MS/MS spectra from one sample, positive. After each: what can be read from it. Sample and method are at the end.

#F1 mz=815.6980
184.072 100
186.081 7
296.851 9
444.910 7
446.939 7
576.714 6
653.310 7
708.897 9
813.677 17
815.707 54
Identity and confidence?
Lipid: SM 42:1;O2 (C47H95N2O6P, [M+H]+). It comes off at 6.6 min.

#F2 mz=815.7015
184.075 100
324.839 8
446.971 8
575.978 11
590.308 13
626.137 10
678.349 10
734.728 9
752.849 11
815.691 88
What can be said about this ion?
Lipid: SM 42:1;O2 (C47H95N2O6P, [M+H]+). It comes off at 6.5 min.

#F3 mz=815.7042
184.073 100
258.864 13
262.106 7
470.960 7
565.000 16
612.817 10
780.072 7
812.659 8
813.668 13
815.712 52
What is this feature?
Level 3: SM 42:1;O2 | C47H95N2O6P | [M+H]+. It comes off at 6.5 min.

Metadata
Mass spectrometer: maXis
Study design: Saliva from children with severe dental caries and caries-free children was profiled by untargeted LC-MS/MS to check whether small-molecule profiles differ with oral health status. The results were compared with biosynthetic gene clusters predicted from oral metagenomes.
Run type: blank
Method: C18 reverse phase, ESI positive, maXis
Project: Children Saliva
